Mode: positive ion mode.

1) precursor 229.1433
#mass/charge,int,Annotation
147.1169,1000,C11H15+ (loss of CH6O4)
229.1431,796,precursor
165.1276,461,C11H17O+ (loss of CH2O2 + H2O)
81.0704,352,C6H9+ (loss of C6H12O4)
121.1013,288,C9H13+ (loss of C3H8O4)
119.0859,281,C9H11+ (loss of C3H10O4)
105.0702,252,C8H9+ (loss of C4H12O4)
123.1169,218,C9H15+ (loss of C3H6O4)
157.1017,196,C12H13+ (loss of H8O4)
91.0547,168,C7H7+ (loss of C5H14O4)
Result: C12H21O4+; most likely C12H20O4 as [M+H]+. No structure assigned. Retention time: 6.9 min.

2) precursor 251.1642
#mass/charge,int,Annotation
251.1643,1000,precursor
233.1533,773,C15H21O2+ (loss of H2O)
133.1011,405,C10H13+ (loss of C5H10O3)
107.0856,392,C8H11+ (loss of C7H12O3)
173.1325,381,C13H17+ (loss of C2H6O3)
105.0701,342,C8H9+ (loss of C7H14O3)
147.1169,339,C11H15+ (loss of C4H8O3)
191.1427,332,C13H19O+ (loss of C2H4O2)
175.1118,326,C12H15O+ (loss of C3H8O2)
215.1427,312,C15H19O+ (loss of 2 H2O)
Result: The ion is C15H23O3+. Retention time: 7.1 min.

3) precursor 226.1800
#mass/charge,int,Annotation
226.1799,1000,precursor
180.1747,910,C12H22N+ (loss of CH2O2)
150.0631,712,
163.1481,414,C12H19+ (loss of CH5NO2)
81.0705,351,C6H9+ (loss of C7H15NO2)
95.0860,272,C7H11+ (loss of C6H13NO2)
83.0861,270,C6H11+ (loss of C7H13NO2)
107.0859,246,C8H11+ (loss of C5H13NO2)
106.0372,245,
149.0597,233,
Result: The ion is C13H24NO2+. Retention time: 7.2 min.

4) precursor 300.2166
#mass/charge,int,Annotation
144.0656,1000,C6H10NO3+ (loss of C10H20O)
98.0969,534,C6H12N+
111.1173,521,C8H15+ (loss of C8H15NO4)
98.0605,489,C5H8NO+
172.1334,400,C9H18NO2+ (loss of C7H12O2)
109.1014,284,C8H13+ (loss of C8H17NO4)
154.1226,274,C9H16NO+ (loss of C7H14O3)
155.1065,198,C9H15O2+ (loss of C7H15NO2)
282.2786,176,
137.0962,162,C9H13O+ (loss of C7H17NO3)
Result: The ion is C16H30NO4+. Retention time: 7.0 min.

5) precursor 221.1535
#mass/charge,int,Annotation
95.0497,1000,C6H7O+ (loss of C8H14O)
221.1534,406,precursor
203.1428,198,C14H19O+ (loss of H2O)
119.0858,185,C9H11+ (loss of C5H10O2)
121.1015,183,C9H13+ (loss of C5H8O2)
161.1325,181,C12H17+ (loss of C2H4O2)
133.1014,146,C10H13+ (loss of C4H8O2)
105.0705,142,C8H9+ (loss of C6H12O2)
185.1325,132,C14H17+ (loss of 2 H2O)
93.0704,127,C7H9+ (loss of C7H12O2)
Result: The ion is C14H21O2+. Retention time: 7.2 min.

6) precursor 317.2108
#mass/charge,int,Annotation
299.2010,1000,C20H27O2+ (loss of H2O)
317.2122,771,precursor
197.1329,532,C15H17+ (loss of C5H12O3)
111.0808,516,C7H11O+
207.1374,433,
93.0702,344,C7H9+
239.1435,304,C17H19O+ (loss of C3H10O2)
171.1165,298,C13H15+ (loss of C7H14O3)
257.1539,275,C17H21O2+ (loss of C3H8O)
157.1014,260,C12H13+ (loss of C8H16O3)
Result: The ion is C20H29O3+. Retention time: 7.0 min.

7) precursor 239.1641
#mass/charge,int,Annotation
105.0339,1000,C7H5O+ (loss of C7H18O2)
163.0753,728,
95.0496,115,C6H7O+ (loss of C8H16O2)
113.0600,113,C6H9O2+ (loss of C8H14O)
239.1633,64,precursor
121.1015,39,
161.1324,37,
119.0858,33,
221.1535,31,
145.1011,29,
Result: The ion is C14H23O3+. Retention time: 7.1 min.

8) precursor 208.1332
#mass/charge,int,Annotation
208.1331,1000,precursor
135.0442,945,C8H7O2+ (loss of C4H11N)
84.9603,119,
100.0761,107,C5H10NO+ (loss of C7H8O)
143.9969,35,
102.9704,25,
79.0548,20,
Result: The ion is C12H18NO2+. Class: Benzene and substituted derivatives. Retention time: 7.2 min.

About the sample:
Source given for the study: environmental samples
Acquired on: Q Exactive
Preparation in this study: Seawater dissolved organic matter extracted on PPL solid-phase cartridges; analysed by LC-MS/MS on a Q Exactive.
Setting: coastal survey (MBHUI)
Material: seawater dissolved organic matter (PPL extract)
Extract: PPL solid phase extraction
Title: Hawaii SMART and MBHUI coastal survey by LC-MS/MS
